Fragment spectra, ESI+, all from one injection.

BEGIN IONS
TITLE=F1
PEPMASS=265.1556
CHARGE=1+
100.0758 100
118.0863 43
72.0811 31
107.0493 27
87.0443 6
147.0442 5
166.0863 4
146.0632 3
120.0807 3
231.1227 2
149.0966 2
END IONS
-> C14H21N2O3+; most likely C14H20N2O3 as [M+H]+. No structure assigned. Class: Carboxylic acids and derivatives. Confidence 0.93. Retention time: 144 s.
Ranked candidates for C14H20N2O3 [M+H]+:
Valylphenylalanine, CC(C)C(N)C(=O)NC(Cc1ccccc1)C(=O)O, p=0.37
not listed, p=0.63
Assigned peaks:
166.0863 C9H12NO2+ (C5H9NO lost)
147.0442 C9H7O2+
118.0863 C5H12NO2+
107.0493 C7H7O+
100.0758 C5H10NO+
87.0443 C4H7O2+
72.0811 C4H10N+

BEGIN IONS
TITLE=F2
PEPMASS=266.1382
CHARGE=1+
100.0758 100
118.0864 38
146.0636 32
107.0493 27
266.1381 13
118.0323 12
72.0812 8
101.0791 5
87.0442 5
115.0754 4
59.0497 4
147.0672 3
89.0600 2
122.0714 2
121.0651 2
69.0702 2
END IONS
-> Ion formula C14H20NO4+; adduct and structure open. Confidence 1.00. Retention time: 145 s.
Assigned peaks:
266.1381 C14H20NO4+ (precursor)
118.0864 C5H12NO2+
115.0754 C6H11O2+
107.0493 C7H7O+
100.0758 C5H10NO+
87.0442 C4H7O2+
72.0812 C4H10N+

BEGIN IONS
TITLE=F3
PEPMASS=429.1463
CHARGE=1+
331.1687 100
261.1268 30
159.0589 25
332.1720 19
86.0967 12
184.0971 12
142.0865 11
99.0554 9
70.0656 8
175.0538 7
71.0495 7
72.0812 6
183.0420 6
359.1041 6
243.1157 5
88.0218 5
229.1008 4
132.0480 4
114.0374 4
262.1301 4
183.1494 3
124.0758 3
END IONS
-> C15H30N2O8PS+; most likely C15H29N2O8PS as [M+H]+. No structure assigned. Class: Carboxylic acids and derivatives. Confidence 0.95. Retention time: 146 s.
Ranked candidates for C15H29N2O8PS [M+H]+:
butanoyl-4'-phosphopantetheine, CCCC(=O)SCCNC(=O)CCNC(=O)C(O)C(C)(C)COP(=O)(O)O, p=0.48
not listed, p=0.52
Assigned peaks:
359.1041 C11H24N2O7PS+ (C4H6O lost)
331.1687 C15H27N2O4S+ (H3PO4 lost)
229.1008 C10H17N2O2S+
184.0971 C9H14NO3+
183.0420 C5H12O5P+
159.0589 C6H11N2OS+
142.0865 C7H12NO2+
132.0480 C5H10NOS+
114.0374 C5H8NS+
99.0554 C4H7N2O+
88.0218 C3H6NS+
86.0967 C5H12N+
72.0812 C4H10N+
71.0495 C4H7O+
70.0656 C4H8N+

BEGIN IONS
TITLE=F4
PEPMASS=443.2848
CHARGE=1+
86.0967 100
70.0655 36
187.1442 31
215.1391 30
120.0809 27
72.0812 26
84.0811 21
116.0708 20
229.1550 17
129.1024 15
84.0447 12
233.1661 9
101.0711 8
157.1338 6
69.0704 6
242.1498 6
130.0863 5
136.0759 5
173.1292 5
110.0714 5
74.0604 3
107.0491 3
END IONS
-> C21H39N4O6+; most likely C21H38N4O6 as [M+H]+. No structure assigned. Confidence 0.95. Retention time: 146 s.
Assigned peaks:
242.1498 C11H20N3O3+
233.1661 C14H21N2O+
229.1550 C11H21N2O3+
215.1391 C10H19N2O3+
187.1442 C9H19N2O2+
173.1292 C8H17N2O2+
157.1338 C8H17N2O+
136.0759 C8H10NO+
130.0863 C6H12NO2+
129.1024 C6H13N2O+
120.0809 C8H10N+
116.0708 C5H10NO2+
110.0714 C5H8N3+
101.0711 C4H9N2O+
86.0967 C5H12N+
84.0811 C5H10N+
84.0447 C4H6NO+
72.0812 C4H10N+
70.0655 C4H8N+
69.0704 C5H9+

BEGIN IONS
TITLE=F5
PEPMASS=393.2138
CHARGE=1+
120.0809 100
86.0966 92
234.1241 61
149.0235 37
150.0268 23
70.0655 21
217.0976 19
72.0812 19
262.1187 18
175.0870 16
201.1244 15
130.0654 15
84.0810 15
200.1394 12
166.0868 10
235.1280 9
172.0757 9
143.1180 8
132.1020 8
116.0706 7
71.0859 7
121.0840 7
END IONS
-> C19H29N4O5+; most likely C19H28N4O5 as [M+H]+. No structure assigned. Class: Polypeptides. Confidence 0.95. Retention time: 148 s.
Assigned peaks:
262.1187 C13H16N3O3+
234.1241 C12H16N3O2+
217.0976 C12H13N2O2+
201.1244 C9H17N2O3+
200.1394 C9H18N3O2+
175.0870 C10H11N2O+
172.0757 C11H10NO+
166.0868 C9H12NO2+
149.0235 C8H5O3+
143.1180 C7H15N2O+
132.1020 C6H14NO2+
130.0654 C9H8N+
120.0809 C8H10N+
116.0706 C5H10NO2+
86.0966 C5H12N+
84.0810 C5H10N+
72.0812 C4H10N+
71.0859 C5H11+
70.0655 C4H8N+

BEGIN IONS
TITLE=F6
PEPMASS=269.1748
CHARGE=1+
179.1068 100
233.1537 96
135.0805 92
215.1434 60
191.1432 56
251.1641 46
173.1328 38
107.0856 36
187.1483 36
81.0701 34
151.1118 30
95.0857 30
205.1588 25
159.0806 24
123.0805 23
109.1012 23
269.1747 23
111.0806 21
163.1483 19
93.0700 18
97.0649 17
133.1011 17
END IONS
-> C15H25O4+; most likely C15H24O4 as [M+H]+. No structure assigned. Confidence 0.87. Retention time: 149 s.
Ranked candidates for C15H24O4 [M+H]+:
Deoxydihydro-artemisinin, CC1CCC2C(C)C(O)OC3OC4(C)CCC1C32O4, p=0.10
CC1CCC2C(C)COC3OC4(C)CCC1C32OO4, p=0.03
not listed, p=0.87
Assigned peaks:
269.1747 C15H25O4+ (precursor)
251.1641 C15H23O3+ (H2O lost)
233.1537 C15H21O2+ (2 H2O lost)
215.1434 C15H19O+ (3 H2O lost)
205.1588 C14H21O+ (CH2O2 + H2O lost)
191.1432 C13H19O+ (C2H6O3 lost)
187.1483 C14H19+ (CH6O4 lost)
179.1068 C11H15O2+ (C4H10O2 lost)
173.1328 C13H17+ (C2H8O4 lost)
163.1483 C12H19+
151.1118 C10H15O+
135.0805 C9H11O+
133.1011 C10H13+
123.0805 C8H11O+
111.0806 C7H11O+
109.1012 C8H13+
107.0856 C8H11+
97.0649 C6H9O+
95.0857 C7H11+
93.0700 C7H9+
81.0701 C6H9+

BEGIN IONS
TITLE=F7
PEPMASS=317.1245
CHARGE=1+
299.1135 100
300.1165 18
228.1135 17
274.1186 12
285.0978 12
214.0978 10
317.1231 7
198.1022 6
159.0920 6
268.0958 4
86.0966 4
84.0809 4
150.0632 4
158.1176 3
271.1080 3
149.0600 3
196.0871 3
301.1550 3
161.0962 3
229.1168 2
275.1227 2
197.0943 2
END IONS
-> C15H17N4O4+; most likely C15H16N4O4 as [M+H]+. No structure assigned. Class: Pteridines and derivatives. Confidence 0.93. Retention time: 151 s.
Assigned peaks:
317.1231 C15H17N4O4+ (precursor)
299.1135 C15H15N4O3+ (H2O lost)
285.0978 C14H13N4O3+ (CH4O lost)
274.1186 C14H16N3O3+ (HNCO lost)
228.1135 C13H14N3O+ (C2H3NO3 lost)
214.0978 C12H12N3O+
198.1022 C12H12N3+
159.0920 C10H11N2+

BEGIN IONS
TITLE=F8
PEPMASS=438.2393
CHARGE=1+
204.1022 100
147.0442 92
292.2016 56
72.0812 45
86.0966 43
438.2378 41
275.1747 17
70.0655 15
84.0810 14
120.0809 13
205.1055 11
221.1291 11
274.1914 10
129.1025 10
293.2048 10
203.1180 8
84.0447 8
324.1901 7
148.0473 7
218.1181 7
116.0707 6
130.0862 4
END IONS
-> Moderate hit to Dicoumaroyl Spermidine, O=C(C=Cc1ccc(O)cc1)NCCCCNCCCNC(=O)C=Cc1ccc(O)cc1; C25H31N3O4 as [M+H]+. The formula is firmer than the structure. Belongs to Benzenoids / Benzene and substituted derivatives. Retention time: 151 s.
Assigned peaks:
438.2378 C25H32N3O4+ (precursor)
292.2016 C16H26N3O2+
275.1747 C16H23N2O2+
274.1914 C16H24N3O+
221.1291 C12H17N2O2+
204.1022 C12H14NO2+
203.1180 C12H15N2O+
147.0442 C9H7O2+
72.0812 C4H10N+

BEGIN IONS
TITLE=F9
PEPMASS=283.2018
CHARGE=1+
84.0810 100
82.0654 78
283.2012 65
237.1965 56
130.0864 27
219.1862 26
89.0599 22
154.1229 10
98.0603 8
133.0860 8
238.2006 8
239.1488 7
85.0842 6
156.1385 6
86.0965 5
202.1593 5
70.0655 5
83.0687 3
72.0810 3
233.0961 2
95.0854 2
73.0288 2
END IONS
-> Ion formula C15H27N2O3+; adduct and structure open. Confidence 0.96. Retention time: 151 s.
Assigned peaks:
283.2012 C15H27N2O3+ (precursor)
237.1965 C14H25N2O+ (CH2O2 lost)
219.1862 C14H23N2+ (CH2O2 + H2O lost)
202.1593 C14H20N+ (CH7NO3 lost)
156.1385 C9H18NO+
154.1229 C9H16NO+
130.0864 C6H12NO2+
98.0603 C5H8NO+
86.0965 C5H12N+
84.0810 C5H10N+
82.0654 C5H8N+
70.0655 C4H8N+

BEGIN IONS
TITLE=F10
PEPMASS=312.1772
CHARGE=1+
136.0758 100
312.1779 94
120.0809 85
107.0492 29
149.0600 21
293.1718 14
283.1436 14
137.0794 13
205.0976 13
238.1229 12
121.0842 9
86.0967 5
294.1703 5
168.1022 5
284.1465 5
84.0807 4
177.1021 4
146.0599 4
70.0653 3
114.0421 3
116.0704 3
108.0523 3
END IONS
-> C14H27NNaO5+; most likely C14H27NO5 as [M+Na]+. No structure assigned. This ion alone may not settle the call. Confidence 0.91. Retention time: 152 s.
Assigned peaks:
312.1779 C14H27NNaO5+ (precursor)
168.1022 C9H14NO2+
149.0600 C9H9O2+
136.0758 C8H10NO+
120.0809 C8H10N+
107.0492 C7H7O+
86.0967 C5H12N+

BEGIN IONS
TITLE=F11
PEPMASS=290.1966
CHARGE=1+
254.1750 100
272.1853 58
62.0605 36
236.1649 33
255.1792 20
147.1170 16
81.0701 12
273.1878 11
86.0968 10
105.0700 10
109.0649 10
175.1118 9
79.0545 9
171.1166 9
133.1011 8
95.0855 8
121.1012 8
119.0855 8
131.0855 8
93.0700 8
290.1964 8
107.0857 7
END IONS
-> C14H28NO5+; most likely C14H27NO5 as [M+H]+. No structure assigned. Confidence 0.97. Retention time: 152 s.
Assigned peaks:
290.1964 C14H28NO5+ (precursor)
272.1853 C14H26NO4+ (H2O lost)
254.1750 C14H24NO3+ (2 H2O lost)
236.1649 C14H22NO2+ (3 H2O lost)
175.1118 C12H15O+
171.1166 C13H15+
147.1170 C11H15+
133.1011 C10H13+
131.0855 C10H11+
121.1012 C9H13+
119.0855 C9H11+
109.0649 C7H9O+
107.0857 C8H11+
105.0700 C8H9+
95.0855 C7H11+
93.0700 C7H9+
86.0968 C5H12N+
81.0701 C6H9+
79.0545 C6H7+
62.0605 C2H8NO+

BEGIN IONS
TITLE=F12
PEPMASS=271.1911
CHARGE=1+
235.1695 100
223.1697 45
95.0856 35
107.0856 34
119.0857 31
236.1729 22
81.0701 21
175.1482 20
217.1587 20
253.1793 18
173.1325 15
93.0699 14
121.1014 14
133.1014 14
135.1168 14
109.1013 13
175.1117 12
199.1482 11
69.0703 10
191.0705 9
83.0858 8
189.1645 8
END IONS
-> C15H27O4+; most likely C15H26O4 as [M+H]+. No structure assigned. Confidence 0.89. Retention time: 154 s.
Ranked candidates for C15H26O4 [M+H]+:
CC1CCC2C(C)(C)CC(C)(CO)C2(O)C1C(=O)O, p=0.05
CC1(CO)C(O)CCC2(C)C1CCCC21OCCO1, p=0.05
not listed, p=0.90
Assigned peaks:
253.1793 C15H25O3+ (H2O lost)
235.1695 C15H23O2+ (2 H2O lost)
223.1697 C14H23O2+ (CH4O2 lost)
217.1587 C15H21O+ (3 H2O lost)
199.1482 C15H19+ (H8O4 lost)
189.1645 C14H21+ (CH6O4 lost)
175.1482 C13H19+ (C2H8O4 lost)
175.1117 C12H15O+ (C3H12O3 lost)
173.1325 C13H17+ (C2H10O4 lost)
135.1168 C10H15+
133.1014 C10H13+
121.1014 C9H13+
119.0857 C9H11+
109.1013 C8H13+
107.0856 C8H11+
95.0856 C7H11+
93.0699 C7H9+
83.0858 C6H11+
81.0701 C6H9+
69.0703 C5H9+

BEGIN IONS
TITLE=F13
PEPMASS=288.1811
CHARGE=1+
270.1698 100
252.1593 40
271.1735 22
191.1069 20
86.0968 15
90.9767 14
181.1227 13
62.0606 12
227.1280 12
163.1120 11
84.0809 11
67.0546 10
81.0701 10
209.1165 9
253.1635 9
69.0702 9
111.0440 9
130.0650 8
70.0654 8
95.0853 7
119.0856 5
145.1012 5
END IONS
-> C14H26NO5+; most likely C14H25NO5 as [M+H]+. No structure assigned. Confidence 0.96. Retention time: 158 s.
Ranked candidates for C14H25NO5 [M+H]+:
O=C(O)CCCCCCCC(=O)CCC(=O)NCCO, p=0.31
not listed, p=0.69
Assigned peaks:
270.1698 C14H24NO4+ (H2O lost)
252.1593 C14H22NO3+ (2 H2O lost)
227.1280 C12H19O4+ (C2H7NO lost)
209.1165 C12H17O3+ (C2H9NO2 lost)
191.1069 C12H15O2+ (C2H11NO3 lost)
181.1227 C11H17O2+
163.1120 C11H15O+
145.1012 C11H13+
130.0650 C9H8N+
119.0856 C9H11+
111.0440 C6H7O2+
95.0853 C7H11+
86.0968 C5H12N+
84.0809 C5H10N+
81.0701 C6H9+
70.0654 C4H8N+
69.0702 C5H9+
67.0546 C5H7+
62.0606 C2H8NO+

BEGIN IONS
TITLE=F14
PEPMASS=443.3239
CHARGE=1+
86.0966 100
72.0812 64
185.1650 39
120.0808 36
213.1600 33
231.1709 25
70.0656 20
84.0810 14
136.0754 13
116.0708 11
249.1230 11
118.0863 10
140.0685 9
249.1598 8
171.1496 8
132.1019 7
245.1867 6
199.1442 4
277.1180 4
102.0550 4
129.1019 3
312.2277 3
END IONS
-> C22H43N4O5+; most likely C22H42N4O5 as [M+H]+. No structure assigned. Confidence 0.98. Retention time: 162 s.
Assigned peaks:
245.1867 C12H25N2O3+
231.1709 C11H23N2O3+
213.1600 C11H21N2O2+
185.1650 C10H21N2O+
171.1496 C9H19N2O+
136.0754 C8H10NO+
132.1019 C6H14NO2+
120.0808 C8H10N+
118.0863 C5H12NO2+
116.0708 C5H10NO2+
86.0966 C5H12N+
84.0810 C5H10N+
72.0812 C4H10N+
70.0656 C4H8N+

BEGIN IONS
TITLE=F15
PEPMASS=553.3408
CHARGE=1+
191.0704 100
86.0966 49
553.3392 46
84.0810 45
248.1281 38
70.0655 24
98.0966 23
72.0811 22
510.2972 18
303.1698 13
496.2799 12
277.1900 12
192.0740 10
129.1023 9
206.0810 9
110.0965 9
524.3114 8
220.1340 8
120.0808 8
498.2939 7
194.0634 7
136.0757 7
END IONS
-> C31H45N4O5+; most likely C31H44N4O5 as [M+H]+. No structure assigned. Confidence 0.93. Retention time: 164 s.
Assigned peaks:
553.3392 C31H45N4O5+ (precursor)
524.3114 C30H42N3O5+ (CH3N lost)
510.2972 C29H40N3O5+ (C2H5N lost)
498.2939 C28H40N3O5+ (C3H5N lost)
496.2799 C28H38N3O5+ (C3H7N lost)
303.1698 C17H23N2O3+
277.1900 C16H25N2O2+
248.1281 C14H18NO3+
220.1340 C13H18NO2+
206.0810 C11H12NO3+
191.0704 C11H11O3+
136.0757 C8H10NO+
129.1023 C6H13N2O+
120.0808 C8H10N+
110.0965 C7H12N+
98.0966 C6H12N+
86.0966 C5H12N+
84.0810 C5H10N+
72.0811 C4H10N+
70.0655 C4H8N+

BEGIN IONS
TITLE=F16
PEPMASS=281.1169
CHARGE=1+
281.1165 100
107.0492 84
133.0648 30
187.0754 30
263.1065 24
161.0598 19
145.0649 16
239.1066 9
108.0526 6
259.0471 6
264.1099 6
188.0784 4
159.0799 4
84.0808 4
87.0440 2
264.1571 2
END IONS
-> Ion formula C18H17O3+; adduct and structure open. Confidence 1.00. Retention time: 167 s.
Assigned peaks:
281.1165 C18H17O3+ (precursor)
263.1065 C18H15O2+ (H2O lost)
239.1066 C16H15O2+ (C2H2O lost)
187.0754 C12H11O2+ (C6H6O lost)
161.0598 C10H9O2+
159.0799 C11H11O+
145.0649 C10H9O+
133.0648 C9H9O+
107.0492 C7H7O+

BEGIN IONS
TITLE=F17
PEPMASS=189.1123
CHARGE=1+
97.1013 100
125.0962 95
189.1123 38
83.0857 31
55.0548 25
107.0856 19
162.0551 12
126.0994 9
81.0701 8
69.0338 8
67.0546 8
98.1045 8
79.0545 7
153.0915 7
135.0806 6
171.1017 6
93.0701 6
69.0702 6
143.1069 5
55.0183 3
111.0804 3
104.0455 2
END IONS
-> [M+H]+, C9H16O4, C(CCCCCCC(=O)O)C(=O)O, Azelaic acid [level 2]. Belongs to Lipids and lipid-like molecules / Fatty Acyls. Retention time: 167 s.
Assigned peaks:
189.1123 C9H17O4+ (precursor)
171.1017 C9H15O3+ (H2O lost)
153.0915 C9H13O2+ (2 H2O lost)
143.1069 C8H15O2+ (CH2O2 lost)
135.0806 C9H11O+ (3 H2O lost)
125.0962 C8H13O+ (CH2O2 + H2O lost)
111.0804 C7H11O+ (C2H6O3 lost)
107.0856 C8H11+ (CH6O4 lost)
97.1013 C7H13+ (C2H4O4 lost)
93.0701 C7H9+ (C2H8O4 lost)
83.0857 C6H11+
81.0701 C6H9+
79.0545 C6H7+
69.0702 C5H9+
69.0338 C4H5O+
67.0546 C5H7+
55.0548 C4H7+
55.0183 C3H3O+

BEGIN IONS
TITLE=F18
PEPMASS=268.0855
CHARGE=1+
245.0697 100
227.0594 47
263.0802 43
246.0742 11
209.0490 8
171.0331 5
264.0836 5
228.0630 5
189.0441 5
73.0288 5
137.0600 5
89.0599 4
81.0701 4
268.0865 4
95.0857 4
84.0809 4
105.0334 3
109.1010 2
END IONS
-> Not annotated. Retention time: 167 s.

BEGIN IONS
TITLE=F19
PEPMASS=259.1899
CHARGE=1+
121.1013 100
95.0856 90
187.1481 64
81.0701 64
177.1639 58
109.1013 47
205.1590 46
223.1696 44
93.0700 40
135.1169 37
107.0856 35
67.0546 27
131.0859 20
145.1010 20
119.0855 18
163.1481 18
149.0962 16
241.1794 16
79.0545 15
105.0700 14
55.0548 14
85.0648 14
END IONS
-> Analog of 8-hydroxy-8-(3-octyloxiran-2-yl)octanoic acid (CCCCCCCCC1OC1C(O)CCCCCCC(=O)O); mass difference -56.0626, -C4H8. So [M+H]+ of C14H26O4. The link is tentative. Retention time: 168 s.
Assigned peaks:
223.1696 C14H23O2+ (2 H2O lost)
205.1590 C14H21O+ (3 H2O lost)
187.1481 C14H19+ (H8O4 lost)
177.1639 C13H21+ (CH6O4 lost)
135.1169 C10H15+
131.0859 C10H11+
121.1013 C9H13+
119.0855 C9H11+
109.1013 C8H13+
107.0856 C8H11+
105.0700 C8H9+
95.0856 C7H11+
93.0700 C7H9+
85.0648 C5H9O+
81.0701 C6H9+
79.0545 C6H7+
67.0546 C5H7+

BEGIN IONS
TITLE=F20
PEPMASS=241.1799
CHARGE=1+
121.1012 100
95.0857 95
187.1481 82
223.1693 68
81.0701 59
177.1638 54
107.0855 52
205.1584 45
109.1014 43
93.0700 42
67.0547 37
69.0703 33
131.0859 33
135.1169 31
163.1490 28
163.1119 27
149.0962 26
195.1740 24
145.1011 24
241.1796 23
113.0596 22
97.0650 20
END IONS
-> Ion formula C14H25O3+; adduct and structure open. Confidence 1.00. Co-elutes with F19, which gives this ion as a fragment: possibly formed in the source. Retention time: 168 s.
Assigned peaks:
241.1796 C14H25O3+ (precursor)
223.1693 C14H23O2+ (H2O lost)
205.1584 C14H21O+ (2 H2O lost)
195.1740 C13H23O+ (CH2O2 lost)
187.1481 C14H19+ (3 H2O lost)
177.1638 C13H21+ (CH2O2 + H2O lost)
163.1490 C12H19+ (C2H6O3 lost)
163.1119 C11H15O+ (C3H10O2 lost)
145.1011 C11H13+ (C3H12O3 lost)
135.1169 C10H15+
131.0859 C10H11+
121.1012 C9H13+
113.0596 C6H9O2+
109.1014 C8H13+
107.0855 C8H11+
97.0650 C6H9O+
95.0857 C7H11+
93.0700 C7H9+
81.0701 C6H9+
69.0703 C5H9+
67.0547 C5H7+

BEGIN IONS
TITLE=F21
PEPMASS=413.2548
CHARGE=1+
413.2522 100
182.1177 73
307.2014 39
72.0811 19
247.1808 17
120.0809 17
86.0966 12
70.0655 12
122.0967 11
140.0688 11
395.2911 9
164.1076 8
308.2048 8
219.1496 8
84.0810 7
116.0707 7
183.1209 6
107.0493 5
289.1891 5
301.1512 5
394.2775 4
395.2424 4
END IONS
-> Ion formula C23H33N4O3+; adduct and structure open. This ion alone may not settle the call. Confidence 0.94. Retention time: 169 s.
Assigned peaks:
413.2522 C23H33N4O3+ (precursor)
395.2424 C23H31N4O2+ (H2O lost)
307.2014 C17H27N2O3+
247.1808 C15H23N2O+
219.1496 C13H19N2O+
182.1177 C10H16NO2+
164.1076 C10H14NO+
140.0688 C5H8N4O+•
122.0967 C8H12N+
120.0809 C8H10N+
116.0707 C5H10NO2+
107.0493 C7H7O+
86.0966 C5H12N+
84.0810 C5H10N+
72.0811 C4H10N+
70.0655 C4H8N+

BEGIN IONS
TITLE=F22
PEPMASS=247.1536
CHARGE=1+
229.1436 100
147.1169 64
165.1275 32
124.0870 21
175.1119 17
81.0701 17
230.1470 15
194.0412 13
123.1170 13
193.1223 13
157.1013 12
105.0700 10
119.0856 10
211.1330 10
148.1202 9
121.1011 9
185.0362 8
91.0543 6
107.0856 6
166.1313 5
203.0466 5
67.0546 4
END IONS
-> C12H23O5+; most likely C12H22O5 as [M+H]+. No structure assigned. Confidence 0.98. Retention time: 172 s.
Ranked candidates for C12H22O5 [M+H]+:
3-hydroxydodecanedioic acid, O=C(O)CCCCCCCCC(O)CC(=O)O, p=0.30
6-hydroxydodecanedioic acid, O=C(O)CCCCCC(O)CCCCC(=O)O, p=0.08
5-hydroxydodecanedioic acid, O=C(O)CCCCCCC(O)CCCC(=O)O, p=0.05
not listed, p=0.57
Assigned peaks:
229.1436 C12H21O4+ (H2O lost)
211.1330 C12H19O3+ (2 H2O lost)
193.1223 C12H17O2+ (3 H2O lost)
175.1119 C12H15O+ (H8O4 lost)
165.1275 C11H17O+ (CH6O4 lost)
157.1013 C12H13+ (H10O5 lost)
147.1169 C11H15+
123.1170 C9H15+
121.1011 C9H13+
119.0856 C9H11+
107.0856 C8H11+
105.0700 C8H9+
91.0543 C7H7+
81.0701 C6H9+
67.0546 C5H7+

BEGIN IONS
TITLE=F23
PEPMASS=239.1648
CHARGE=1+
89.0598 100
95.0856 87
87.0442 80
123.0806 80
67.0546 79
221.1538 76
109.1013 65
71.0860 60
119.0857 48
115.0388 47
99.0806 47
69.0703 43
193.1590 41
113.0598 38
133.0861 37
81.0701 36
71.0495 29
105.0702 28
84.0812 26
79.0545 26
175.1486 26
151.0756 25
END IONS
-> Level 4: C14H23O3+. Retention time: 173 s.
Assigned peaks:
221.1538 C14H21O2+ (H2O lost)
193.1590 C13H21O+ (CH2O2 lost)
175.1486 C13H19+ (CH2O2 + H2O lost)
151.0756 C9H11O2+ (C5H12O lost)
123.0806 C8H11O+
119.0857 C9H11+
115.0388 C5H7O3+
113.0598 C6H9O2+
109.1013 C8H13+
105.0702 C8H9+
99.0806 C6H11O+
95.0856 C7H11+
87.0442 C4H7O2+
81.0701 C6H9+
79.0545 C6H7+
71.0860 C5H11+
71.0495 C4H7O+
69.0703 C5H9+
67.0546 C5H7+

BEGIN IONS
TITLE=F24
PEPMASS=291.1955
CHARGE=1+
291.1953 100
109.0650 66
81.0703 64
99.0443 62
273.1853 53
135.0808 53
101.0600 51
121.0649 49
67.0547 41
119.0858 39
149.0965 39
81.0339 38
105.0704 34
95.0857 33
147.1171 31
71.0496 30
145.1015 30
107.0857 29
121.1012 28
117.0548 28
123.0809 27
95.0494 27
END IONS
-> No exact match. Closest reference: FA 18:3;O2 ([M+H-H2O]+ 293.2111), shifted by -2.0157 (-H2). Ion formula C18H27O3+. The link is tentative. Retention time: 178 s.
Assigned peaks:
291.1953 C18H27O3+ (precursor)
273.1853 C18H25O2+ (H2O lost)
149.0965 C10H13O+
147.1171 C11H15+
145.1015 C11H13+
135.0808 C9H11O+
123.0809 C8H11O+
121.1012 C9H13+
121.0649 C8H9O+
119.0858 C9H11+
109.0650 C7H9O+
107.0857 C8H11+
105.0704 C8H9+
95.0857 C7H11+
95.0494 C6H7O+
81.0703 C6H9+
81.0339 C5H5O+
71.0496 C4H7O+
67.0547 C5H7+

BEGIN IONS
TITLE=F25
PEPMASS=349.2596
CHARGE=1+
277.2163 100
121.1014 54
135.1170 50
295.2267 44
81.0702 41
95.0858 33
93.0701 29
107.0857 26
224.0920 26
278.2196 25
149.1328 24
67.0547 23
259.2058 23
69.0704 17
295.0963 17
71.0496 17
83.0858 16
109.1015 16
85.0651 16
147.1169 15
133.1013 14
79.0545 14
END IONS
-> C18H37O6+; most likely C18H36O6 as [M+H]+. No structure assigned. Class: Fatty Acyls. Confidence 0.98. Retention time: 178 s.
Ranked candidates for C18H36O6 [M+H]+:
9,10,12,13-Tetrahydroxyoctadecanoic acid, CCCCCC(O)C(O)CC(O)C(O)CCCCCCCC(=O)O, p=0.19
O=C(O)CCCCCCCC(O)CCC(O)C(O)CCCCCO (in silico), p=0.05
not listed, p=0.76
Assigned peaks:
295.2267 C18H31O3+ (3 H2O lost)
277.2163 C18H29O2+ (H8O4 lost)
259.2058 C18H27O+ (H10O5 lost)
149.1328 C11H17+
147.1169 C11H15+
135.1170 C10H15+
133.1013 C10H13+
121.1014 C9H13+
109.1015 C8H13+
107.0857 C8H11+
95.0858 C7H11+
93.0701 C7H9+
85.0651 C5H9O+
83.0858 C6H11+
81.0702 C6H9+
79.0545 C6H7+
71.0496 C4H7O+
69.0704 C5H9+
67.0547 C5H7+

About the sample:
Source: Mus musculus
Instrument: Q Exactive
Sample: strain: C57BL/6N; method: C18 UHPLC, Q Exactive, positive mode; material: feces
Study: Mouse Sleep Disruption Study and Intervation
Keywords: Sleep Disruption
Repository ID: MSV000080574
